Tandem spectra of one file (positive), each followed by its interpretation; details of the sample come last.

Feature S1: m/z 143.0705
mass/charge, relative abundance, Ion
56.9653, 6, 
69.0701, 8, C5H9+ (C2H2O3 lost)
70.0128, 4, 
78.9972, 14, 
79.0180, 14, C5H3O+ (C2H8O2 lost)
79.0545, 9, C6H7+ (CH2O2 + H2O lost)
83.0129, 5, C4H3O2+ (C3H8O lost)
85.0762, 9, 
97.0078, 39, 
97.0650, 100, C6H9O+ (CH2O2 lost)
100.1122, 6, 
102.0133, 7, 
102.0215, 7, 
107.0493, 10, C7H7O+ (2 H2O lost)
114.1154, 27, 
120.0238, 81, 
125.0600, 62, C7H9O2+ (H2O lost)
143.0706, 52, precursor
Interpretation: Composition C7H11O3+; not identified further. Retention 4.6 min.

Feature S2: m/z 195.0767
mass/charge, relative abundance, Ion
90.0464, 4, 
119.0732, 39, C8H9N+•
130.0653, 9, 
131.0731, 5, 
132.0574, 29, 
136.0478, 3, 
151.0636, 3, 
165.0663, 100, C8H9N2O2+ (CH2O lost)
177.0670, 8, C9H9N2O2+ (H2O lost)
195.0760, 46, precursor
Interpretation: Composition C9H11N2O3+; not identified further. Likely class: Benzene and substituted derivatives. Retention 4.7 min.

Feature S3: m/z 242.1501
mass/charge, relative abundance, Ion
56.0500, 3, 
84.0809, 5, C5H10N+
85.0763, 10, C4H9N2+
99.0555, 9, C4H7N2O+
100.0758, 26, C5H10NO+
112.0756, 3, 
124.0763, 3, 
127.0867, 13, C6H11N2O+
129.1023, 9, C6H13N2O+
140.1178, 4, C7H14N3+
141.1027, 51, C7H13N2O+
182.1286, 5, C9H16N3O+ (C2H4O2 lost)
183.1133, 52, C9H15N2O2+ (C2H5NO lost)
200.1397, 89, C9H18N3O2+ (C2H2O lost)
242.1502, 100, precursor
Interpretation: Likely formula C11H19N3O3 ([M+H]+, ion C11H20N3O3+). Likely class: Carboxylic acids and derivatives. Retention 4.9 min.
Ranked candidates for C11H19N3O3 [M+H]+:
15% CC(=O)NCCCCC1NC(=O)C(C)NC1=O (in silico)
4% CCN1C(=O)NC(CCCCNC(C)=O)C1=O
81% not listed

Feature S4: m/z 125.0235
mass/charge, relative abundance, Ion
50.0156, 3, 
51.0235, 10, C4H3+ (C2H2O3 lost)
53.0391, 4, C4H5+ (C2O3 lost)
69.0338, 21, C4H5O+ (C2O2 lost)
79.0181, 100, C5H3O+ (CH2O2 lost)
97.0287, 43, C5H5O2+ (CO lost)
102.0221, 7, 
120.0328, 5, 
125.0236, 56, precursor
Interpretation: Composition C6H5O3+; not identified further. Retention 5.0 min.

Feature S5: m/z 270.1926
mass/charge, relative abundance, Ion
76.9619, 4, 
81.1111, 5, 
98.0602, 21, C5H8NO+
110.0736, 4, 
183.1501, 11, C10H19N2O+ (C2H5N3O lost)
211.1443, 10, C11H19N2O2+ (CH5N3 lost)
270.1923, 100, precursor
Interpretation: Likely formula C12H23N5O2 ([M+H]+, ion C12H24N5O2+). Retention 5.3 min.
Ranked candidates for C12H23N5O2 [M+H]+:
35% cyclo(L-Leu-Arg), CC(C)CC1NC(=O)C(CCCNC(=N)N)NC1=O
7% CCC(C)C1NC(=O)C(CCCNC(=N)N)NC1=O (in silico)
58% not listed

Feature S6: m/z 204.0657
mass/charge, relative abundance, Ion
106.0648, 1, C7H8N+ (C4H2O3 lost)
116.0499, 1, C8H6N+ (C3H4O3 lost)
117.0574, 2, C8H7N+•
130.0652, 1, C9H8N+ (C2H2O3 lost)
134.0604, 2, C8H8NO+ (C3H2O2 lost)
160.0761, 11, C10H10NO+ (CO2 lost)
162.0552, 11, C9H8NO2+ (C2H2O lost)
176.0718, 3, C10H10NO2+ (CO lost)
204.0659, 100, precursor
Interpretation: Composition C11H10NO3+; not identified further. Retention 5.6 min.

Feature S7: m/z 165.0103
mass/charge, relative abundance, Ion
101.0254, 3, 
102.0467, 27, C8H6+•
129.0450, 10, 
137.0155, 100, C8H6Cl+ (CO lost)
141.9781, 5, 
165.0104, 8, precursor
Interpretation: Composition C9H6ClO+; not identified further. Retention 6.7 min.

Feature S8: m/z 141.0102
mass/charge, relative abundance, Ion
53.0391, 16, C4H5+ (C3HClO lost)
77.0388, 23, C6H5+ (CHClO lost)
82.0139, 5, 
95.0493, 58, 
100.0244, 10, 
105.0449, 52, 
113.0155, 100, C6H6Cl+ (CO lost)
141.0102, 50, precursor
Interpretation: Likely formula C7H5ClO ([M+H]+, ion C7H6ClO+). Retention 6.7 min.
Ranked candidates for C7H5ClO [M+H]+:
12% 4-Chlorobenzaldehyde, O=Cc1ccc(Cl)cc1
12% 2-Chlorobenzaldehyde, O=Cc1ccccc1Cl
10% 3-chlorobenzaldehyde, O=Cc1cccc(Cl)c1
66% not listed

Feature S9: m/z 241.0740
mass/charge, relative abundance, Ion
118.0653, 16, C8H8N+
119.0731, 33, C8H9N+•
137.0152, 4, C8H6Cl+
141.0102, 4, 
154.0419, 100, C8H9ClN+ (C3H5NO2 lost)
183.0211, 5, C9H8ClO2+ (C2H6N2 lost)
200.0475, 61, C9H11ClNO2+ (C2H3N lost)
Interpretation: Composition C11H14ClN2O2+; not identified further. Retention 6.7 min.

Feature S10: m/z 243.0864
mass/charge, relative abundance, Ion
79.0544, 5, C6H7+
91.0546, 19, C7H7+
95.0492, 22, C6H7O+
103.0542, 3, 
109.0652, 21, C7H9O+
123.0445, 13, C7H7O2+
133.0288, 6, C8H5O2+
137.0600, 33, C8H9O2+
153.0552, 5, C8H9O3+ (C3H6O3 lost)
165.0549, 28, C9H9O3+ (C2H6O3 lost)
167.0704, 12, C9H11O3+ (C2H4O3 lost)
179.0706, 74, C10H11O3+ (CH2O2 + H2O lost)
183.0656, 12, C9H11O4+ (C2H4O2 lost)
193.0505, 4, 
197.0810, 100, C10H13O4+ (CH2O2 lost)
225.0755, 6, C11H13O5+ (H2O lost)
243.0868, 17, precursor
Interpretation: Likely formula C11H14O6 ([M+H]+, ion C11H15O6+). Retention 7.1 min.

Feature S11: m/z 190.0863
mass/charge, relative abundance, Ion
147.0679, 11, C9H9NO+•
175.0630, 41, C10H9NO2+•
190.0865, 100, precursor
Interpretation: Likely formula C11H11NO2 ([M+H]+, ion C11H12NO2+). Retention 8.4 min.
Ranked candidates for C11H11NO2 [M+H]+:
40% (3-indolyl) propionic acid, CC(C(=O)O)c1c[nH]c2ccccc12
60% not listed

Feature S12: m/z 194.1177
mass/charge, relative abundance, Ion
58.0656, 15, C3H8N+
107.0493, 21, C7H7O+ (C4H9NO lost)
135.0442, 60, C8H7O2+ (C3H9N lost)
194.1179, 100, precursor
Interpretation: Likely formula C11H16NO2 ([M]+, ion C11H16NO2+). Retention 10.1 min.
Ranked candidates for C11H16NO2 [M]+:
57% (4-carboxyphenyl)methyl-trimethylazanium, C[N+](C)(C)Cc1ccc(C(=O)O)cc1
6% (3-carboxyphenyl)methyl-trimethylazanium, C[N+](C)(C)Cc1cccc(C(=O)O)c1
37% not listed

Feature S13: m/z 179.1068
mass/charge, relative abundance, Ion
55.0547, 35, C4H7+
79.0544, 3, 
81.0701, 6, C6H9+ (C5H6O2 lost)
91.0544, 4, C7H7+ (C4H8O2 lost)
92.0578, 4, 
109.0652, 8, C7H9O+ (C4H6O lost)
120.0528, 4, 
123.0443, 15, C7H7O2+ (C4H8 lost)
124.0522, 4, 
125.0599, 6, C7H9O2+ (C4H6 lost)
137.0600, 100, C8H9O2+ (C3H6 lost)
151.0754, 8, C9H11O2+ (C2H4 lost)
179.1068, 59, precursor
Interpretation: Composition C11H15O2+; not identified further. Retention 12.4 min.

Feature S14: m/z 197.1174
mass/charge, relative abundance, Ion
55.0547, 22, C4H7+
81.0701, 7, C6H9+
109.0650, 7, C7H9O+ (C4H8O2 lost)
123.0442, 15, C7H7O2+ (C4H10O lost)
125.0599, 8, C7H9O2+ (C4H8O lost)
137.0600, 100, C8H9O2+ (C3H8O lost)
151.0760, 4, C9H11O2+ (C2H6O lost)
179.1069, 98, C11H15O2+ (H2O lost)
Interpretation: Likely formula C11H16O3 ([M+H]+, ion C11H17O3+). Retention 12.5 min.
Ranked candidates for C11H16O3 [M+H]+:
12% 1-(4-methoxyphenoxy)butan-2-ol, CCC(O)COc1ccc(OC)cc1
4% 4-(4-methoxyphenoxy)butan-2-ol, COc1ccc(OCCC(C)O)cc1
84% not listed

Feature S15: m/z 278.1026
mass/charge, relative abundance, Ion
188.0713, 6, C11H10NO2+ (C3H6O3 lost)
216.0660, 34, C12H10NO3+ (C2H6O2 lost)
260.0922, 100, C14H14NO4+ (H2O lost)
278.1029, 42, precursor
Interpretation: Likely formula C14H15NO5 ([M+H]+, ion C14H16NO5+). Retention 12.9 min.
Ranked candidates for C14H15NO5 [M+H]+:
12% COc1cc(C)c2c(c1)c(=O)c(C(=O)O)cn2CCO
88% not listed

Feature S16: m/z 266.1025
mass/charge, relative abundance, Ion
54.0737, 1, 
60.9476, 2, 
83.1145, 2, 
89.8688, 1, 
163.0753, 7, C10H11O2+
170.1706, 1, 
179.0562, 2, 
180.1018, 2, C10H14NO2+ (C3H2O3 lost)
206.0817, 7, C11H12NO3+ (C2H4O2 lost)
224.2818, 2, 
230.0832, 2, 
231.0655, 29, C13H11O4+ (H2O + NH3 lost)
248.0923, 35, C13H14NO4+ (H2O lost)
266.1028, 100, precursor
Interpretation: Composition C13H16NO5+; not identified further. Retention 12.9 min.
Ranked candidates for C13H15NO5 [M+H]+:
7% O=C(O)CC(=O)NCCc1ccc2c(c1)OCCO2
7% nigerloxin, CC=Cc1c(C)c(OC)c(C(=O)O)c(C(N)=O)c1O
86% not listed

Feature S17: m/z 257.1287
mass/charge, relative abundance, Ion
145.0524, 4, 
160.0396, 2, C9H6NO2+ (C6H11N lost)
177.0423, 12, 
200.0583, 43, C11H8N2O2+•
201.0660, 8, C11H9N2O2+ (C4H8 lost)
257.1287, 100, precursor
Interpretation: Composition C15H17N2O2+; not identified further. Retention 13.2 min.

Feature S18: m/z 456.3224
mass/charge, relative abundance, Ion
56.0500, 3, 
98.0967, 80, C6H12N+
254.1543, 3, 
439.2961, 18, C27H39N2O3+ (NH3 lost)
456.3228, 100, precursor
Interpretation: Composition C27H42N3O3+; not identified further. Retention 13.3 min.

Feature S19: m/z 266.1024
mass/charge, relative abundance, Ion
163.0756, 8, C10H11O2+
189.0543, 3, C11H9O3+ (C2H7NO2 lost)
202.0865, 2, C12H12NO2+ (CH2O2 + H2O lost)
206.0820, 7, C11H12NO3+ (C2H4O2 lost)
230.0817, 7, C13H12NO3+ (2 H2O lost)
231.0656, 27, C13H11O4+ (H2O + NH3 lost)
248.0921, 38, C13H14NO4+ (H2O lost)
249.0750, 2, 
266.1026, 100, precursor
Interpretation: Composition C13H16NO5+; not identified further. Retention 13.3 min.
Ranked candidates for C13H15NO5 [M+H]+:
7% O=C(O)CC(=O)NCCc1ccc2c(c1)OCCO2
7% nigerloxin, CC=Cc1c(C)c(OC)c(C(=O)O)c(C(N)=O)c1O
86% not listed

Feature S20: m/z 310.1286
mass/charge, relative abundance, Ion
163.0753, 7, C10H11O2+
191.0709, 1, 
207.0660, 1, 
221.1054, 1, 
231.0655, 41, C13H11O4+ (C2H9NO2 lost)
249.0749, 1, 
250.1077, 4, C13H16NO4+ (C2H4O2 lost)
292.1183, 30, C15H18NO5+ (H2O lost)
310.1289, 100, precursor
Interpretation: Likely formula C15H19NO6 ([M+H]+, ion C15H20NO6+). Retention 13.4 min.

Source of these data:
Organism or sample type: Eurotium cristatum
Study: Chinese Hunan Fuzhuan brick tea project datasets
Keywords: dark tea, solid fermentation, Fuzhuan brick tea
